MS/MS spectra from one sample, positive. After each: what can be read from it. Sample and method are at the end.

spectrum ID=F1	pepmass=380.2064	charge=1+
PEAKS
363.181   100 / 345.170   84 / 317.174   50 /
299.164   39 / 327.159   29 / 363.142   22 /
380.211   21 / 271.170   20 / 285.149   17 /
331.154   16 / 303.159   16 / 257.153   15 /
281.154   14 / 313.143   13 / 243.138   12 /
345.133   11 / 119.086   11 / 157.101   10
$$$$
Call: C20H30NO6+; most likely C20H26O6 as [M+NH4]+. No structure assigned. (p = 0.98). tR 7.3 min.
Assigned peaks: 119.086: C9H11+; 157.101: C12H13+; 271.170: C18H23O2+; 281.154: C19H21O2+ (loss of CH9NO4); 285.149: C18H21O3+ (loss of C2H9NO3); 299.164: C19H23O3+ (loss of CH7NO3); 303.159: C18H23O4+ (loss of C2H7NO2); 327.159: C20H23O4+ (loss of 2 H2O + NH3); 331.154: C19H23O5+ (loss of CH7NO); 345.170: C20H25O5+ (loss of H2O + NH3); 363.181: C20H27O6+ (loss of NH3); 380.211: C20H30NO6+ (precursor)

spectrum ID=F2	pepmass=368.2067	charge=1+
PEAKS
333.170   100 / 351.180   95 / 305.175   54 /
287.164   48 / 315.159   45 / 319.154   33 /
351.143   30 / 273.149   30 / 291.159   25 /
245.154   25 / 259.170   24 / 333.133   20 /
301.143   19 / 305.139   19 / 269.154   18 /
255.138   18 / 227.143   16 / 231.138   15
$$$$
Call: C19H30NO6+; most likely C19H26O6 as [M+NH4]+. No structure assigned. (p = 0.97). tR 7.3 min.
Assigned peaks: 227.143: C16H19O+; 231.138: C15H19O2+; 245.154: C16H21O2+; 255.138: C17H19O2+; 259.170: C17H23O2+; 269.154: C18H21O2+ (loss of CH9NO4); 273.149: C17H21O3+ (loss of C2H9NO3); 287.164: C18H23O3+ (loss of CH7NO3); 291.159: C17H23O4+ (loss of C2H7NO2); 305.139: C17H21O5+ (loss of C2H9NO); 305.175: C18H25O4+ (loss of CH5NO2); 315.159: C19H23O4+ (loss of 2 H2O + NH3); 319.154: C18H23O5+ (loss of CH7NO); 333.170: C19H25O5+ (loss of H2O + NH3); 351.180: C19H27O6+ (loss of NH3)

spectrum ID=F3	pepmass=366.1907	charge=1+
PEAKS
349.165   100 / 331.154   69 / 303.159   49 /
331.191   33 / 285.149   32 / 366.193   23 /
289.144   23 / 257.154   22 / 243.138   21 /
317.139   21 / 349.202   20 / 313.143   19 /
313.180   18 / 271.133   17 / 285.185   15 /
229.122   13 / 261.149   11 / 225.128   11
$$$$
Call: Ion formula C19H28NO6+; adduct and structure open. (p = 1.00). tR 7.3 min.
Assigned peaks: 225.128: C16H17O+; 229.122: C15H17O2+; 243.138: C16H19O2+; 257.154: C17H21O2+; 261.149: C16H21O3+; 271.133: C17H19O3+ (loss of C2H9NO3); 285.149: C18H21O3+ (loss of CH7NO3); 289.144: C17H21O4+ (loss of C2H7NO2); 303.159: C18H23O4+ (loss of CH5NO2); 313.143: C19H21O4+ (loss of 2 H2O + NH3); 317.139: C18H21O5+ (loss of CH7NO); 331.154: C19H23O5+ (loss of H2O + NH3); 349.165: C19H25O6+ (loss of NH3); 366.193: C19H28NO6+ (precursor)

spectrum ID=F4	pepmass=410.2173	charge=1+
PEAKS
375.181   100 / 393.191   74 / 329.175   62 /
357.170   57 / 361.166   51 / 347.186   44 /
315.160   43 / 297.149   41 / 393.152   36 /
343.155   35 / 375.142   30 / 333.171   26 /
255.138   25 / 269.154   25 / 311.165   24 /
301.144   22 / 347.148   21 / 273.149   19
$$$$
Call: C21H32NO7+; most likely C21H28O7 as [M+NH4]+. No structure assigned. (p = 0.97). tR 7.3 min.
Assigned peaks: 269.154: C18H21O2+; 273.149: C17H21O3+; 297.149: C19H21O3+; 301.144: C18H21O4+; 311.165: C20H23O3+ (loss of CH9NO4); 315.160: C19H23O4+ (loss of C2H9NO3); 329.175: C20H25O4+ (loss of CH7NO3); 333.171: C19H25O5+ (loss of C2H7NO2); 343.155: C20H23O5+ (loss of CH9NO2); 347.186: C20H27O5+ (loss of CH5NO2); 357.170: C21H25O5+ (loss of 2 H2O + NH3); 361.166: C20H25O6+ (loss of CH7NO); 375.181: C21H27O6+ (loss of H2O + NH3); 393.191: C21H29O7+ (loss of NH3)

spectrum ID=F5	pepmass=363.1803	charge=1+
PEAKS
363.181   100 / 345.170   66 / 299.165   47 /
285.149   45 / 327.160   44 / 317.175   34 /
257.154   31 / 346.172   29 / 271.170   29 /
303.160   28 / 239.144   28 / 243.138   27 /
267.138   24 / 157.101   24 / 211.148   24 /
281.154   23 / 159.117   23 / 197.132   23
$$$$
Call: Ion formula C20H27O6+; adduct and structure open. (p = 1.00). tR 7.3 min.
Assigned peaks: 157.101: C12H13+; 159.117: C12H15+; 197.132: C15H17+; 239.144: C17H19O+; 257.154: C17H21O2+; 267.138: C18H19O2+ (loss of C2H8O4); 271.170: C18H23O2+ (loss of C2H4O4); 281.154: C19H21O2+ (loss of CH6O4); 285.149: C18H21O3+ (loss of C2H6O3); 299.165: C19H23O3+ (loss of CH2O2 + H2O); 303.160: C18H23O4+ (loss of C2H4O2); 317.175: C19H25O4+ (loss of CH2O2); 327.160: C20H23O4+ (loss of 2 H2O); 345.170: C20H25O5+ (loss of H2O); 363.181: C20H27O6+ (precursor)

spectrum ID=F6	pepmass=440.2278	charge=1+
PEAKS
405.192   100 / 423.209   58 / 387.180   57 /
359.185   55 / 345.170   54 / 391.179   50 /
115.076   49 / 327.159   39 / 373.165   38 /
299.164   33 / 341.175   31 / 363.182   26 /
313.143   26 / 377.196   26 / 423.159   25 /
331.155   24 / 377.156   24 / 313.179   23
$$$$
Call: C22H34NO8+; most likely C22H30O8 as [M+NH4]+. No structure assigned. (p = 0.96). tR 7.4 min.
Assigned peaks: 115.076: C6H11O2+; 299.164: C19H23O3+; 327.159: C20H23O4+; 331.155: C19H23O5+; 341.175: C21H25O4+ (loss of CH9NO4); 345.170: C20H25O5+ (loss of C2H9NO3); 359.185: C21H27O5+ (loss of CH7NO3); 363.182: C20H27O6+ (loss of C2H7NO2); 373.165: C21H25O6+ (loss of CH9NO2); 377.196: C21H29O6+ (loss of CH5NO2); 405.192: C22H29O7+ (loss of H2O + NH3)

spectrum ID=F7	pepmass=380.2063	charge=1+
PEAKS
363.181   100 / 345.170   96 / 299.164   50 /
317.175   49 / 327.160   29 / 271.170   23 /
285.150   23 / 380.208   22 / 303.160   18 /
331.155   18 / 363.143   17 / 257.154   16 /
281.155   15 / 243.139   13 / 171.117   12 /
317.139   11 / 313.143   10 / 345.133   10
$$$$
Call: C20H30NO6+; most likely C20H26O6 as [M+NH4]+. No structure assigned. (p = 0.99). tR 7.4 min.
Assigned peaks: 171.117: C13H15+; 243.139: C16H19O2+; 257.154: C17H21O2+; 271.170: C18H23O2+; 281.155: C19H21O2+ (loss of CH9NO4); 285.150: C18H21O3+ (loss of C2H9NO3); 303.160: C18H23O4+ (loss of C2H7NO2); 317.139: C18H21O5+ (loss of C2H9NO); 317.175: C19H25O4+ (loss of CH5NO2); 327.160: C20H23O4+ (loss of 2 H2O + NH3); 331.155: C19H23O5+ (loss of CH7NO); 345.170: C20H25O5+ (loss of H2O + NH3); 363.181: C20H27O6+ (loss of NH3); 380.208: C20H30NO6+ (precursor)

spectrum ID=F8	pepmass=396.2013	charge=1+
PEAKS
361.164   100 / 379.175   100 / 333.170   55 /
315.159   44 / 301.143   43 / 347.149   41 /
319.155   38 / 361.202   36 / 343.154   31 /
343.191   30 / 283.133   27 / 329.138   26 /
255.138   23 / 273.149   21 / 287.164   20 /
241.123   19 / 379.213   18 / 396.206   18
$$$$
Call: C20H30NO7+; most likely C20H26O7 as [M+NH4]+. No structure assigned. (p = 0.95). tR 7.4 min.
Assigned peaks: 255.138: C17H19O2+; 273.149: C17H21O3+; 283.133: C18H19O3+; 287.164: C18H23O3+; 301.143: C18H21O4+ (loss of C2H9NO3); 315.159: C19H23O4+ (loss of CH7NO3); 319.155: C18H23O5+ (loss of C2H7NO2); 329.138: C19H21O5+ (loss of CH9NO2); 333.170: C19H25O5+ (loss of CH5NO2); 347.149: C19H23O6+ (loss of CH7NO); 361.164: C20H25O6+ (loss of H2O + NH3); 379.175: C20H27O7+ (loss of NH3); 396.206: C20H30NO7+ (precursor)

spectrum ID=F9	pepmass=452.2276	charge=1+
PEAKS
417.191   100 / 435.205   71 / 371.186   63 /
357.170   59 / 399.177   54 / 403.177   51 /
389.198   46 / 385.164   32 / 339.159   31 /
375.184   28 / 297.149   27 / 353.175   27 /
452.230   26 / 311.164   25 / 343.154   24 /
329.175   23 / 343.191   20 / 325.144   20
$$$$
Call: C23H34NO8+; most likely C23H30O8 as [M+NH4]+. No structure assigned. (p = 0.96). tR 7.4 min.
Assigned peaks: 311.164: C20H23O3+; 325.144: C20H21O4+; 329.175: C20H25O4+; 339.159: C21H23O4+; 343.191: C21H27O4+; 353.175: C22H25O4+ (loss of CH9NO4); 357.170: C21H25O5+ (loss of C2H9NO3); 371.186: C22H27O5+ (loss of CH7NO3); 389.198: C22H29O6+ (loss of CH5NO2); 403.177: C22H27O7+ (loss of CH7NO); 417.191: C23H29O7+ (loss of H2O + NH3); 452.230: C23H34NO8+ (precursor)

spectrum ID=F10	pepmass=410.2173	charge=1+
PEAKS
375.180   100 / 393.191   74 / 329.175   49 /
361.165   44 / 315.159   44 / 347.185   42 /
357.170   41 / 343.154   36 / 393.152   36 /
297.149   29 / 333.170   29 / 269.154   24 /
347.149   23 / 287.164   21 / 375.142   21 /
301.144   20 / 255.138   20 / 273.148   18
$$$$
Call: C21H32NO7+; most likely C21H28O7 as [M+NH4]+. No structure assigned. (p = 0.96). tR 7.4 min.
Assigned peaks: 269.154: C18H21O2+; 297.149: C19H21O3+; 301.144: C18H21O4+; 315.159: C19H23O4+ (loss of C2H9NO3); 329.175: C20H25O4+ (loss of CH7NO3); 333.170: C19H25O5+ (loss of C2H7NO2); 347.185: C20H27O5+ (loss of CH5NO2); 357.170: C21H25O5+ (loss of 2 H2O + NH3); 361.165: C20H25O6+ (loss of CH7NO); 375.180: C21H27O6+ (loss of H2O + NH3); 393.191: C21H29O7+ (loss of NH3)

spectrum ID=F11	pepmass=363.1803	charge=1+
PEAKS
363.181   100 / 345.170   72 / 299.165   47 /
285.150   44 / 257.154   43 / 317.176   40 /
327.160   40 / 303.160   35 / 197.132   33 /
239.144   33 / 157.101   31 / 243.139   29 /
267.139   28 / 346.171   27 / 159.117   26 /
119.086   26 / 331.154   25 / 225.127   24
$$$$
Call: Ion formula C20H27O6+; adduct and structure open. (p = 1.00). tR 7.4 min.
Assigned peaks: 119.086: C9H11+; 157.101: C12H13+; 159.117: C12H15+; 197.132: C15H17+; 225.127: C16H17O+; 239.144: C17H19O+; 243.139: C16H19O2+; 257.154: C17H21O2+; 267.139: C18H19O2+ (loss of C2H8O4); 285.150: C18H21O3+ (loss of C2H6O3); 299.165: C19H23O3+ (loss of CH2O2 + H2O); 303.160: C18H23O4+ (loss of C2H4O2); 317.176: C19H25O4+ (loss of CH2O2); 327.160: C20H23O4+ (loss of 2 H2O); 331.154: C19H23O5+ (loss of CH4O); 345.170: C20H25O5+ (loss of H2O); 363.181: C20H27O6+ (precursor)

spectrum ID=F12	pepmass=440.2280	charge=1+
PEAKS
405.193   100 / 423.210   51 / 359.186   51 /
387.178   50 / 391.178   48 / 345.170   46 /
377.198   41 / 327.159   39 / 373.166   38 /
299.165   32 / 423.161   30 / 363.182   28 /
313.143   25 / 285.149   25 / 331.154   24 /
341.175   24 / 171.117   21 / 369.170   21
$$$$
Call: C22H34NO8+; most likely C22H30O8 as [M+NH4]+. No structure assigned. (p = 0.97). tR 7.5 min.
Assigned peaks: 171.117: C13H15+; 299.165: C19H23O3+; 327.159: C20H23O4+; 331.154: C19H23O5+; 341.175: C21H25O4+ (loss of CH9NO4); 345.170: C20H25O5+ (loss of C2H9NO3); 359.186: C21H27O5+ (loss of CH7NO3); 363.182: C20H27O6+ (loss of C2H7NO2); 369.170: C22H25O5+ (loss of H9NO3); 373.166: C21H25O6+ (loss of CH9NO2); 377.198: C21H29O6+ (loss of CH5NO2); 391.178: C21H27O7+ (loss of CH7NO); 405.193: C22H29O7+ (loss of H2O + NH3)

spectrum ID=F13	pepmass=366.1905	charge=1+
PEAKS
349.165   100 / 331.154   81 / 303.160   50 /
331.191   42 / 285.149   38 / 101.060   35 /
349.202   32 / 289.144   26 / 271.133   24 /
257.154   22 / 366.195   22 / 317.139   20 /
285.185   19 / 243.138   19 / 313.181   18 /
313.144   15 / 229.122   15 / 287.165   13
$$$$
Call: C19H28NO6+; most likely C19H24O6 as [M+NH4]+. No structure assigned. (p = 0.97). tR 7.5 min.
Assigned peaks: 101.060: C5H9O2+; 243.138: C16H19O2+; 257.154: C17H21O2+; 271.133: C17H19O3+ (loss of C2H9NO3); 285.149: C18H21O3+ (loss of CH7NO3); 287.165: C18H23O3+ (loss of CH5NO3); 289.144: C17H21O4+ (loss of C2H7NO2); 303.160: C18H23O4+ (loss of CH5NO2); 313.144: C19H21O4+ (loss of 2 H2O + NH3); 317.139: C18H21O5+ (loss of CH7NO); 331.154: C19H23O5+ (loss of H2O + NH3); 349.165: C19H25O6+ (loss of NH3); 366.195: C19H28NO6+ (precursor)

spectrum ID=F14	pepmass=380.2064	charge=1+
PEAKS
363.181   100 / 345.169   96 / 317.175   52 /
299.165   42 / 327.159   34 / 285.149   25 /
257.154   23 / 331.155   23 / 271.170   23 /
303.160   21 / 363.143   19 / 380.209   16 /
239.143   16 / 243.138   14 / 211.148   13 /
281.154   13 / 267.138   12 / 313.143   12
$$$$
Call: C20H30NO6+; most likely C20H26O6 as [M+NH4]+. No structure assigned. (p = 0.98). tR 7.5 min.
Assigned peaks: 211.148: C16H19+; 239.143: C17H19O+; 243.138: C16H19O2+; 257.154: C17H21O2+; 267.138: C18H19O2+; 271.170: C18H23O2+; 281.154: C19H21O2+ (loss of CH9NO4); 285.149: C18H21O3+ (loss of C2H9NO3); 299.165: C19H23O3+ (loss of CH7NO3); 303.160: C18H23O4+ (loss of C2H7NO2); 313.143: C19H21O4+ (loss of CH9NO2); 317.175: C19H25O4+ (loss of CH5NO2); 327.159: C20H23O4+ (loss of 2 H2O + NH3); 331.155: C19H23O5+ (loss of CH7NO); 345.169: C20H25O5+ (loss of H2O + NH3); 363.181: C20H27O6+ (loss of NH3); 380.209: C20H30NO6+ (precursor)

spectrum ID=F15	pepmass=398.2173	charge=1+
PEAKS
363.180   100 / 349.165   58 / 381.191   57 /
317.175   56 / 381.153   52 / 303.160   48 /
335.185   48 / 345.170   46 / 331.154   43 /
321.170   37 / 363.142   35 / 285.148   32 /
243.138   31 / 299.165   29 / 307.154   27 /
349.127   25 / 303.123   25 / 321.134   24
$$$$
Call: C20H32NO7+; most likely C20H28O7 as [M+NH4]+. No structure assigned. (p = 0.96). tR 7.5 min.
Assigned peaks: 285.148: C18H21O3+; 299.165: C19H23O3+ (loss of CH9NO4); 303.123: C17H19O5+ (loss of C3H13NO2); 303.160: C18H23O4+ (loss of C2H9NO3); 307.154: C17H23O5+ (loss of C3H9NO2); 317.175: C19H25O4+ (loss of CH7NO3); 321.134: C17H21O6+ (loss of C3H11NO); 321.170: C18H25O5+ (loss of C2H7NO2); 331.154: C19H23O5+ (loss of CH9NO2); 335.185: C19H27O5+ (loss of CH5NO2); 345.170: C20H25O5+ (loss of 2 H2O + NH3); 349.165: C19H25O6+ (loss of CH7NO); 363.180: C20H27O6+ (loss of H2O + NH3); 381.191: C20H29O7+ (loss of NH3)

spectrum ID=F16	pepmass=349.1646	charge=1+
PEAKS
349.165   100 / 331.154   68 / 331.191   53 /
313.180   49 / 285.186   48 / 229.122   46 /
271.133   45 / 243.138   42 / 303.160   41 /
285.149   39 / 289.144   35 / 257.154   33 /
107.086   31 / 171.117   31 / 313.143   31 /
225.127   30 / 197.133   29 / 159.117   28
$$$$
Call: Ion formula C19H25O6+; adduct and structure open. (p = 0.97) Possibly an in-source product of F13. tR 7.5 min.
Assigned peaks: 107.086: C8H11+; 159.117: C12H15+; 171.117: C13H15+; 197.133: C15H17+; 243.138: C16H19O2+; 257.154: C17H21O2+ (loss of C2H4O4); 271.133: C17H19O3+ (loss of C2H6O3); 285.149: C18H21O3+ (loss of CH2O2 + H2O); 289.144: C17H21O4+ (loss of C2H4O2); 303.160: C18H23O4+ (loss of CH2O2); 313.143: C19H21O4+ (loss of 2 H2O); 331.154: C19H23O5+ (loss of H2O); 349.165: C19H25O6+ (precursor)

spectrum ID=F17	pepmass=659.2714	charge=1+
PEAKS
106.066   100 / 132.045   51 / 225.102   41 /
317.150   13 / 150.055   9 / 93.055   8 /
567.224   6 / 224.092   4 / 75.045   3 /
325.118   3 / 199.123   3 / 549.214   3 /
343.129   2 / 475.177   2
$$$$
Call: C35H39N4O9+; most likely C35H38N4O9 as [M+H]+. No structure assigned. (p = 0.92). tR 7.5 min.
Assigned peaks: 93.055: C3H9O3+; 106.066: C7H8N+; 132.045: C8H6NO+; 150.055: C8H8NO2+; 225.102: C14H13N2O+; 317.150: C17H21N2O4+; 567.224: C32H31N4O6+ (loss of C3H8O3)
Possible structures for C35H38N4O9 [M+H]+ (probability): 20% O=C(Nc1ccc(Cc2ccc(NC(=O)OCC(O)CO)cc2)cc1)Nc1ccc(Cc2ccc(NC(=O)OCC(O)CO)cc2)cc1 (in silico); 80% not listed

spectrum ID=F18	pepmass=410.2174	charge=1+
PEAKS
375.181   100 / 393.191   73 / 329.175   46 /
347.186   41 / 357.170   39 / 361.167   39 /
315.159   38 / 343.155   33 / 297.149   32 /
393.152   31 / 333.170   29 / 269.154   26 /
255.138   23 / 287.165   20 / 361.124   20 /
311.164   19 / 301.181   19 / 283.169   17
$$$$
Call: C21H32NO7+; most likely C21H28O7 as [M+NH4]+. No structure assigned. (p = 0.96). tR 7.5 min.
Assigned peaks: 269.154: C18H21O2+; 283.169: C19H23O2+; 287.165: C18H23O3+; 297.149: C19H21O3+; 301.181: C19H25O3+; 311.164: C20H23O3+ (loss of CH9NO4); 315.159: C19H23O4+ (loss of C2H9NO3); 329.175: C20H25O4+ (loss of CH7NO3); 333.170: C19H25O5+ (loss of C2H7NO2); 343.155: C20H23O5+ (loss of CH9NO2); 347.186: C20H27O5+ (loss of CH5NO2); 357.170: C21H25O5+ (loss of 2 H2O + NH3); 361.167: C20H25O6+ (loss of CH7NO); 375.181: C21H27O6+ (loss of H2O + NH3); 393.191: C21H29O7+ (loss of NH3)

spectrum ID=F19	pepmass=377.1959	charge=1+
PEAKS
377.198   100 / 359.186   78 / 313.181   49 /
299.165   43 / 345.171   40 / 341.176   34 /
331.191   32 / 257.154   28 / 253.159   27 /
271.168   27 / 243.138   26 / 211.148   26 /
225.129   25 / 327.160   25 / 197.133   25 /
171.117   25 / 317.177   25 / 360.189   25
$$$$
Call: Ion formula C21H29O6+; adduct and structure open. (p = 1.00). tR 7.5 min.
Assigned peaks: 171.117: C13H15+; 197.133: C15H17+; 211.148: C16H19+; 225.129: C16H17O+; 243.138: C16H19O2+; 253.159: C18H21O+; 257.154: C17H21O2+; 299.165: C19H23O3+ (loss of C2H6O3); 313.181: C20H25O3+ (loss of CH2O2 + H2O); 317.177: C19H25O4+ (loss of C2H4O2); 327.160: C20H23O4+ (loss of CH6O2); 331.191: C20H27O4+ (loss of CH2O2); 341.176: C21H25O4+ (loss of 2 H2O); 345.171: C20H25O5+ (loss of CH4O); 359.186: C21H27O5+ (loss of H2O); 377.198: C21H29O6+ (precursor)

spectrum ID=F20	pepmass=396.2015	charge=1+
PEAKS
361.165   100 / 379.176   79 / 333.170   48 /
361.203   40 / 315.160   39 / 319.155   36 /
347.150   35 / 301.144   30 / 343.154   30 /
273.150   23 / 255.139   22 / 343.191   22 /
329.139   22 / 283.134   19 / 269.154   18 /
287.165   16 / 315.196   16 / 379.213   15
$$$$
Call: C20H30NO7+; most likely C20H26O7 as [M+NH4]+. No structure assigned. (p = 0.97). tR 7.6 min.
Assigned peaks: 255.139: C17H19O2+; 269.154: C18H21O2+; 273.150: C17H21O3+; 283.134: C18H19O3+; 287.165: C18H23O3+; 301.144: C18H21O4+ (loss of C2H9NO3); 315.160: C19H23O4+ (loss of CH7NO3); 319.155: C18H23O5+ (loss of C2H7NO2); 329.139: C19H21O5+ (loss of CH9NO2); 333.170: C19H25O5+ (loss of CH5NO2); 343.154: C20H23O5+ (loss of 2 H2O + NH3); 347.150: C19H23O6+ (loss of CH7NO); 361.165: C20H25O6+ (loss of H2O + NH3); 379.176: C20H27O7+ (loss of NH3)

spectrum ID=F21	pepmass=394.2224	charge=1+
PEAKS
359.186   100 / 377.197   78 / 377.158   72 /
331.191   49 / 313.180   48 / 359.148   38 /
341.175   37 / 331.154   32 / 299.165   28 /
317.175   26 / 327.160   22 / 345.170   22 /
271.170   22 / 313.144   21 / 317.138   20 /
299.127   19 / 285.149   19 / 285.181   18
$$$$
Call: C21H32NO6+; most likely C21H28O6 as [M+NH4]+. No structure assigned. (p = 0.98). tR 7.6 min.
Assigned peaks: 271.170: C18H23O2+; 285.149: C18H21O3+; 299.165: C19H23O3+ (loss of C2H9NO3); 313.144: C19H21O4+ (loss of C2H11NO2); 313.180: C20H25O3+ (loss of CH7NO3); 317.138: C18H21O5+ (loss of C3H11NO); 317.175: C19H25O4+ (loss of C2H7NO2); 327.160: C20H23O4+ (loss of CH9NO2); 331.154: C19H23O5+ (loss of C2H9NO); 331.191: C20H27O4+ (loss of CH5NO2); 341.175: C21H25O4+ (loss of 2 H2O + NH3); 345.170: C20H25O5+ (loss of CH7NO); 359.186: C21H27O5+ (loss of H2O + NH3); 377.197: C21H29O6+ (loss of NH3)

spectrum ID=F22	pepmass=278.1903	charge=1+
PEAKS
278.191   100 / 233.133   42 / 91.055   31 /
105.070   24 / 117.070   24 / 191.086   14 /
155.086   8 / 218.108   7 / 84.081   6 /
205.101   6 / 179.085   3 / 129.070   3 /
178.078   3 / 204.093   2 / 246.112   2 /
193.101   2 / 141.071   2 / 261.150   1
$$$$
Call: Amitriptyline, C20H23N, [M+H]+, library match (level 2). SMILES CN(C)CCC=C1c2ccccc2CCc2ccccc21. tR 7.6 min.
Assigned peaks: 84.081: C5H10N+; 91.055: C7H7+ benzyl/tropylium; 105.070: C8H9+; 117.070: C9H9+; 129.070: C10H9+; 141.071: C11H9+; 155.086: C12H11+; 179.085: C14H11+ (loss of C6H13N); 191.086: C15H11+ (loss of C5H13N); 193.101: C15H13+ (loss of C5H11N); 205.101: C16H13+ from *C=C1c2ccccc2CCc2ccccc21; 233.133: C18H17+ (loss of C2H7N); 278.191: C20H24N+ (precursor)

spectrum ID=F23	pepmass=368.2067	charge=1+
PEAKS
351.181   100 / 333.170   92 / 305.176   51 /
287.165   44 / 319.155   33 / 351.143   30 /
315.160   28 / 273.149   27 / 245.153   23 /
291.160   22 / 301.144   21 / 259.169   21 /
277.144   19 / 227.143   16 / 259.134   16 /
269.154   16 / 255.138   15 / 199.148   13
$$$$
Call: C19H30NO6+; most likely C19H26O6 as [M+NH4]+. No structure assigned. (p = 0.95). tR 7.6 min.
Assigned peaks: 199.148: C15H19+; 227.143: C16H19O+; 245.153: C16H21O2+; 255.138: C17H19O2+; 259.134: C16H19O3+; 259.169: C17H23O2+; 269.154: C18H21O2+ (loss of CH9NO4); 273.149: C17H21O3+ (loss of C2H9NO3); 277.144: C16H21O4+ (loss of C3H9NO2); 287.165: C18H23O3+ (loss of CH7NO3); 291.160: C17H23O4+ (loss of C2H7NO2); 301.144: C18H21O4+ (loss of CH9NO2); 305.176: C18H25O4+ (loss of CH5NO2); 315.160: C19H23O4+ (loss of 2 H2O + NH3); 319.155: C18H23O5+ (loss of CH7NO); 333.170: C19H25O5+ (loss of H2O + NH3); 351.181: C19H27O6+ (loss of NH3)

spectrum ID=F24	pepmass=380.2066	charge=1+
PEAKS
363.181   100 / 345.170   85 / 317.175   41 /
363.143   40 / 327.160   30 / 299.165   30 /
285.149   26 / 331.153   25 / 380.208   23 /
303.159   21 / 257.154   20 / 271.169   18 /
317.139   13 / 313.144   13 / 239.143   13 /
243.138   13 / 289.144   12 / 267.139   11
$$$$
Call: C20H30NO6+; most likely C20H26O6 as [M+NH4]+. No structure assigned. (p = 0.97). tR 7.6 min.
Assigned peaks: 239.143: C17H19O+; 243.138: C16H19O2+; 257.154: C17H21O2+; 267.139: C18H19O2+; 271.169: C18H23O2+; 285.149: C18H21O3+ (loss of C2H9NO3); 289.144: C17H21O4+ (loss of C3H9NO2); 299.165: C19H23O3+ (loss of CH7NO3); 303.159: C18H23O4+ (loss of C2H7NO2); 313.144: C19H21O4+ (loss of CH9NO2); 317.139: C18H21O5+ (loss of C2H9NO); 317.175: C19H25O4+ (loss of CH5NO2); 327.160: C20H23O4+ (loss of 2 H2O + NH3); 345.170: C20H25O5+ (loss of H2O + NH3); 363.181: C20H27O6+ (loss of NH3); 380.208: C20H30NO6+ (precursor)

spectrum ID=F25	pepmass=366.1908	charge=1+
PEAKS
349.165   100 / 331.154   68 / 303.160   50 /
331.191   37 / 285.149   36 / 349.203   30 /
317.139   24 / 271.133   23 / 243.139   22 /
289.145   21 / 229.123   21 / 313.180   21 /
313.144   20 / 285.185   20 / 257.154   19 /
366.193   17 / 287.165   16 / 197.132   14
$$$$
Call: Ion formula C19H28NO6+; adduct and structure open. (p = 1.00). tR 7.6 min.
Assigned peaks: 229.123: C15H17O2+; 243.139: C16H19O2+; 257.154: C17H21O2+; 271.133: C17H19O3+ (loss of C2H9NO3); 285.149: C18H21O3+ (loss of CH7NO3); 287.165: C18H23O3+ (loss of CH5NO3); 289.145: C17H21O4+ (loss of C2H7NO2); 303.160: C18H23O4+ (loss of CH5NO2); 313.144: C19H21O4+ (loss of 2 H2O + NH3); 317.139: C18H21O5+ (loss of CH7NO); 331.154: C19H23O5+ (loss of H2O + NH3); 349.165: C19H25O6+ (loss of NH3); 366.193: C19H28NO6+ (precursor)

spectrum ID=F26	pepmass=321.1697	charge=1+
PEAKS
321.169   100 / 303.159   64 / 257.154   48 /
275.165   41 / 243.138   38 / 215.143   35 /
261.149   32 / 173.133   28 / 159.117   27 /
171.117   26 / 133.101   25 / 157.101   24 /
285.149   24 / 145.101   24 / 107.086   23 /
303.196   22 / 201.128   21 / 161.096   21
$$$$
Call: Ion formula C18H25O5+; adduct and structure open. (p = 1.00). tR 7.6 min.
Assigned peaks: 107.086: C8H11+; 133.101: C10H13+; 145.101: C11H13+; 157.101: C12H13+; 159.117: C12H15+; 171.117: C13H15+; 173.133: C13H17+; 201.128: C14H17O+; 215.143: C15H19O+; 243.138: C16H19O2+ (loss of C2H6O3); 257.154: C17H21O2+ (loss of CH2O2 + H2O); 261.149: C16H21O3+ (loss of C2H4O2); 275.165: C17H23O3+ (loss of CH2O2); 285.149: C18H21O3+ (loss of 2 H2O); 303.159: C18H23O4+ (loss of H2O); 321.169: C18H25O5+ (precursor)

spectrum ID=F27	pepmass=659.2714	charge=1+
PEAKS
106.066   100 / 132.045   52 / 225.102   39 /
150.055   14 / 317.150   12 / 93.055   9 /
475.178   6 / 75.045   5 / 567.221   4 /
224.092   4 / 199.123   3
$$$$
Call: C35H39N4O9+; most likely C35H38N4O9 as [M+H]+. No structure assigned. (p = 0.91). tR 7.6 min.
Assigned peaks: 75.045: C3H7O2+; 93.055: C3H9O3+; 106.066: C7H8N+; 132.045: C8H6NO+; 150.055: C8H8NO2+; 225.102: C14H13N2O+; 317.150: C17H21N2O4+; 475.178: C28H27O7+
Possible structures for C35H38N4O9 [M+H]+ (probability): 20% O=C(Nc1ccc(Cc2ccc(NC(=O)OCC(O)CO)cc2)cc1)Nc1ccc(Cc2ccc(NC(=O)OCC(O)CO)cc2)cc1 (in silico); 80% not listed

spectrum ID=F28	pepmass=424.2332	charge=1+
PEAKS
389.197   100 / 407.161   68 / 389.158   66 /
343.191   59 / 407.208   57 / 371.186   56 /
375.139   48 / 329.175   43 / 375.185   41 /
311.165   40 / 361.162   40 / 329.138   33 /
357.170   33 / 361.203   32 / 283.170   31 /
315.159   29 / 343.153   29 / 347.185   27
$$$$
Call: C22H34NO7+; most likely C22H30O7 as [M+NH4]+. No structure assigned. (p = 0.95). tR 7.6 min.
Assigned peaks: 283.170: C19H23O2+; 311.165: C20H23O3+; 315.159: C19H23O4+; 329.138: C19H21O5+ (loss of C3H13NO2); 329.175: C20H25O4+ (loss of C2H9NO3); 343.191: C21H27O4+ (loss of CH7NO3); 357.170: C21H25O5+ (loss of CH9NO2); 361.203: C21H29O5+ (loss of CH5NO2); 371.186: C22H27O5+ (loss of 2 H2O + NH3); 389.197: C22H29O6+ (loss of H2O + NH3); 407.208: C22H31O7+ (loss of NH3)

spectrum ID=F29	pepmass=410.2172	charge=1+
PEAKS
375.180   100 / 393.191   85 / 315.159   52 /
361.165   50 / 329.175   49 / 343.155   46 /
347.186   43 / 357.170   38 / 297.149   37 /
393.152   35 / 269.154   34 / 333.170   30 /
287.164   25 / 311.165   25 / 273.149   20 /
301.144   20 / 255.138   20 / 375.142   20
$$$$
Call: C21H32NO7+; most likely C21H28O7 as [M+NH4]+. No structure assigned. (p = 0.96). tR 7.6 min.
Assigned peaks: 269.154: C18H21O2+; 273.149: C17H21O3+; 287.164: C18H23O3+; 297.149: C19H21O3+; 301.144: C18H21O4+; 311.165: C20H23O3+ (loss of CH9NO4); 315.159: C19H23O4+ (loss of C2H9NO3); 329.175: C20H25O4+ (loss of CH7NO3); 333.170: C19H25O5+ (loss of C2H7NO2); 343.155: C20H23O5+ (loss of CH9NO2); 347.186: C20H27O5+ (loss of CH5NO2); 357.170: C21H25O5+ (loss of 2 H2O + NH3); 361.165: C20H25O6+ (loss of CH7NO); 375.180: C21H27O6+ (loss of H2O + NH3); 393.191: C21H29O7+ (loss of NH3)

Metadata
Source given for the study: environmental samples
Acquired on: Q Exactive
Material: seawater dissolved organic matter
Setting: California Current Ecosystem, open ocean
Extract: solid-phase extraction, PPL cartridge
Study: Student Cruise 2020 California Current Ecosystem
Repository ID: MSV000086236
